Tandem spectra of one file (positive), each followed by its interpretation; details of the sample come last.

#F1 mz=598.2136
85.0289: 1736 <C4H5O2+> / 97.0286: 620 <C5H5O2+> /
103.0393: 1866 <C4H7O3+> / 105.0338: 9999 <C7H5O+> /
109.0288: 799 <C6H5O2+> / 123.0442: 5263 <C7H7O2+> /
127.0391: 904 <C6H7O3+> / 137.0595: 576 <C8H9O2+> /
161.0596: 471 <C10H9O2+> / 189.0546: 712 <C11H9O3+> /
213.0544: 735 <C13H9O3+> / 231.0654: 605 <C13H11O4+> /
249.0757: 1941 <C13H13O5+> / 267.0872: 627 <C13H15O6+>
Best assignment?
[M+NH4]+ of C27H32O14; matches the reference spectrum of O=C(OCC1OC(Oc2ccc(O)cc2COC(=O)C2(O)C(O)CCC(O)C2O)C(O)C(O)C1O)c1ccccc1. No standard was run, so an isomer is possible. Observed at 2.2 min.

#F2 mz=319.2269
95.0857: 3020 <C7H11+> / 105.0700: 1007 <C8H9+> /
107.0857: 1152 <C8H11+> / 109.1015: 929 <C8H13+> /
119.0854: 1891 <C9H11+> / 147.1166: 922 /
149.1325: 674 / 159.1163: 788 /
161.1318: 1130 / 173.1321: 2883 <C13H17+> /
199.1484: 965 <C15H19+> / 255.2101: 9999 <C19H27+ loss of CH2O2 + H2O> /
273.2210: 7826 <C19H29O+ loss of CH2O2> / 283.2060: 783 <C20H27O+ loss of 2 H2O>
What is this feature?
C20H30O3, [M+H]+: CC1(C(=O)O)CCCC2(C)C3=CCC4CC3(CCC12)CC4CO or an isomer (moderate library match). Observed at 3.1 min.

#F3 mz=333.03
63.9287: 517 / 63.9324: 1001 /
191.0700: 6928 <C11H11O3+> / 205.0488: 1866 <C11H9O4+ (piece *c1cc2cc(OC)cc(OC)c2c(=O)o1)> /
220.0723: 882 <C12H12O4+•> / 221.0803: 886 <C12H13O4+ (piece *Cc1cc2cc(OC)cc(OC)c2c(=O)o1)> /
225.0304: 1334 <C11H10ClO3+> / 251.0462: 803 <C13H12ClO3+ loss of CH3ClO2> /
253.0257: 518 <C12H10ClO4+ loss of C2H5ClO> / 279.0414: 734 <C14H12ClO4+ loss of H3ClO> /
287.0223: 1142 / 297.0521: 524 <C14H14ClO5+ loss of HCl> /
315.0177: 1522 <C14H13Cl2O4+ loss of H2O> / 333.0287: 9999 <C14H15Cl2O5+ (precursor)>
Annotation?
C14H14Cl2O5, seen as [M+H]+. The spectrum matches 3-(3,3-dichloro-2-hydroxypropyl)-6,8-dimethoxyisochromen-1-one, COc1cc(OC)c2c(=O)oc(CC(O)C(Cl)Cl)cc2c1 (MSI level 2). Observed at 3.5 min.

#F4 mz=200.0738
65.0390: 634 <C5H5+> / 67.0546: 470 <C5H7+> /
74.0968: 573 / 91.0544: 2903 <C7H7+ (piece *c1ccccc1C)> /
109.0648: 5161 <C7H9O+ loss of C2H5NOS> / 119.0603: 9516 /
128.9505: 1103 / 135.9449: 428 /
145.1011: 523 / 146.9609: 552 /
155.0157: 9999 <C7H7O2S+ loss of C2H7N> / 156.0187: 437 /
159.1165: 678 / 200.0733: 1047 <C9H14NO2S+ (precursor)>
Which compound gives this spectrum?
Level 2: N-Ethyl-o-toluenesulfonamide | C9H13NO2S | [M+H]+ | S(=O)(=O)(NCC)c1ccccc1C. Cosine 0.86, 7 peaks. Observed at 3.6 min.

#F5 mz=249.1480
93.0700: 1788 <C7H9+> / 105.0336: 2756 /
107.0855: 2036 <C8H11+> / 111.0805: 4462 <C7H11O+> /
119.0854: 2352 <C9H11+> / 123.0801: 4314 <C8H11O+> /
133.1009: 1913 / 147.1162: 2583 /
175.1112: 6967 <C12H15O+ loss of C3H6O2> / 175.1476: 4204 <C13H19+ loss of C2H2O3> /
185.1326: 2376 <C14H17+ loss of CH2O2 + H2O> / 203.1422: 4423 /
231.1373: 4550 <C15H19O2+ loss of H2O> / 249.1471: 9999 <C15H21O3+ (precursor)>
Best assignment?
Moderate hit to 1,2-Dihydro-alpha-santonin, CC1=C2C3OC(=O)C(C)C3CCC2(C)CCC1=O; C15H20O3 as [M+H]+. The formula is firmer than the structure. Ambiguous: Damsin (C=C1C(=O)OC2C1CCC(C)C1CCC(=O)C12C) fits too. Observed at 3.7 min.

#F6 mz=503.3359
95.0856: 5722 <C7H11+> / 107.0856: 4658 <C8H11+> /
119.0854: 8056 <C9H11+> / 133.1008: 4943 /
159.1164: 4636 / 161.1317: 5356 /
173.1322: 6830 <C13H17+> / 175.1477: 9999 <C13H19+> /
187.1473: 5644 / 189.1631: 7768 <C14H21+> /
191.1429: 4675 / 217.1578: 5864 /
467.3164: 5790 <C30H43O4+ loss of 2 H2O> / 503.3391: 9013 <C30H47O6+ (precursor)>
Which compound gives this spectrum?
[M+H]+ of C30H46O6. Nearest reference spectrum ilexgeninA, CC1CCC2(C(=O)O)CCC3(C)C(=CCC4C5(C)CCC(O)C(C)(C(=O)O)C5CCC43C)C2C1(C)O; the fit is partial, so an isomer is as likely. Observed at 3.8 min.

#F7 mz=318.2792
170.1902: 735 <C11H24N+> / 226.2165: 438 <C14H28NO+ loss of C7H8> /
300.2683: 9999 <C21H34N+ loss of H2O> / 301.2720: 1048 /
318.2789: 9721 <C21H36NO+ (precursor)>
Identity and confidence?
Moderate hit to Preussin, CCCCCCCCCC1CC(O)C(Cc2ccccc2)N1C; C21H35NO as [M+H]+. The formula is firmer than the structure. Observed at 4.5 min.

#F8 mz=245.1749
55.0549: 1584 / 67.0548: 1219 /
69.0703: 1257 / 81.0703: 1103 <C6H9+> /
83.0861: 2676 <C6H11+> / 93.0703: 1316 <C7H9+> /
95.0859: 901 <C7H11+> / 97.1016: 9779 <C7H13+> /
107.0858: 4182 <C8H11+> / 125.0963: 9999 <C8H13O+> /
135.0806: 2224 / 153.0907: 1533 /
171.1164: 994 / 227.1776: 904
Which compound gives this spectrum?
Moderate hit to Diethyl azelate, CCOC(=O)CCCCCCCC(=O)OCC; C13H24O4 as [M+H]+. The formula is firmer than the structure. Observed at 5.3 min.

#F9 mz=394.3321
69.0706: 482 <C5H9+> / 81.0705: 721 <C6H9+> /
86.0970: 9999 <C5H12N+> / 95.0860: 970 <C7H11+> /
98.0969: 2433 <C6H12N+> / 107.0859: 377 <C8H11+> /
109.1016: 913 <C8H13+> / 121.1016: 355 /
123.1171: 488 / 132.1021: 6547 <C6H14NO2+> /
135.1171: 327 / 182.1547: 371 <C11H20NO+> /
187.1484: 338 <C14H19+> / 311.1176: 1428
What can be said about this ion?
C24H43NO3, seen as [M+H]+: FA 18:2 amide of leucine. Observed at 6.2 min.

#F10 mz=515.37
81.0706: 3852 <C6H9+> / 95.0861: 9999 <C7H11+> /
107.0861: 6894 <C8H11+> / 109.1016: 6542 <C8H13+> /
119.0858: 3152 <C9H11+> / 121.1015: 8954 /
133.1014: 4470 / 135.1171: 3662 /
147.1172: 5620 / 149.1328: 4050 /
175.1487: 3576 <C13H19+> / 177.1641: 5893 /
187.1485: 3017 <C14H19+> / 201.1640: 3071 <C15H21+>
Which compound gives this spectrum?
Level 3: C32H50O5 | [M+H]+ | 3-O-Acetyl-16alpha-hydroxytrametenolic acid or isomer | CC(=O)OC1CCC2(C)C3=C(CCC2C1(C)C)C1(C)CC(O)C(C(CCC=C(C)C)C(=O)O)C1(C)CC3. Observed at 6.6 min.

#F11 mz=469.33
95.0861: 5253 <C7H11+> / 105.0704: 4091 <C8H9+> /
107.0860: 4338 <C8H11+> / 109.1017: 4018 <C8H13+> /
119.0860: 8163 <C9H11+> / 121.1016: 5634 /
133.1015: 3955 / 147.1172: 6225 /
175.1486: 5981 <C13H19+> / 177.1642: 3628 <C13H21+> /
187.1486: 7011 <C14H19+> / 189.1641: 6518 <C14H21+> /
205.1592: 5693 <C14H21O+> / 233.1542: 9999 <C15H21O2+>
Annotation?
Best formula C30H44O4 as [M+H]+; not identified further. Observed at 6.8 min.

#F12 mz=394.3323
63.9146: 345 / 69.0705: 313 /
81.0704: 696 <C6H9+> / 86.0969: 9999 <C5H12N+> /
95.0860: 1022 <C7H11+> / 98.0969: 658 /
107.0860: 376 <C8H11+> / 109.1016: 746 <C8H13+> /
121.1013: 382 / 123.1170: 516 /
132.1020: 5766 <C6H14NO2+> / 137.1327: 302 <C10H17+> /
311.1176: 361
What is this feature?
Lipid FA 18:2 amide of leucine (C24H43NO3, [M+H]+), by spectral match. Observed at 7.1 min.

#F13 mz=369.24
67.0552: 5649 <C5H7+> / 69.0708: 5424 <C5H9+> /
79.0550: 2450 <C6H7+> / 81.0708: 9032 <C6H9+> /
83.0864: 5834 <C6H11+> / 93.0706: 5707 <C7H9+> /
95.0864: 9569 <C7H11+> / 97.1021: 4641 <C7H13+> /
107.0864: 4831 <C8H11+> / 109.1020: 5117 <C8H13+> /
121.1019: 9999 / 133.1021: 2688 /
135.1173: 7895 / 149.1331: 4384
What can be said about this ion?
Tentative: 3Beta-Hydroxy-23,24-Bisnorchol-5-Enic Acid (C22H34O3, [M+Na]+), C(=O)(O)C(C)C1CCC2C3CC=C4CC(O)CCC4(C)C3CCC12C, or a close isomer. Observed at 8.0 min.

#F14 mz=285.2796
55.0551: 1366 / 57.0707: 9999 <C4H9+> /
69.0707: 2241 <C5H9+> / 71.0863: 5600 <C5H11+> /
81.0707: 1323 <C6H9+> / 83.0863: 1938 <C6H11+> /
85.1018: 3042 / 89.0604: 3315 /
95.0862: 1263 <C7H11+> / 97.1019: 975 /
103.0760: 2763 <C5H11O2+> / 107.0859: 801 /
121.1019: 752 / 257.2485: 1542
Which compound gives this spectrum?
C18H36O2, [M+H]+: Methyl heptadecanoate or an isomer (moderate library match). CCCCCCCCCCCCCCCCC(=O)OC Branching and double-bond position are not determined by this spectrum. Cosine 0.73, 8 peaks. Observed at 8.7 min.

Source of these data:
Species: Euphorbiaceae
Mass spectrometer: Q-Exactive Plus
Preparation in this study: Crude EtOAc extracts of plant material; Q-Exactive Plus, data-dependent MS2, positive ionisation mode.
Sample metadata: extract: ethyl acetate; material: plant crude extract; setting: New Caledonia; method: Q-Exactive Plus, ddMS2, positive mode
Study: New Caledonian Euphorbiaceae part1
Accession: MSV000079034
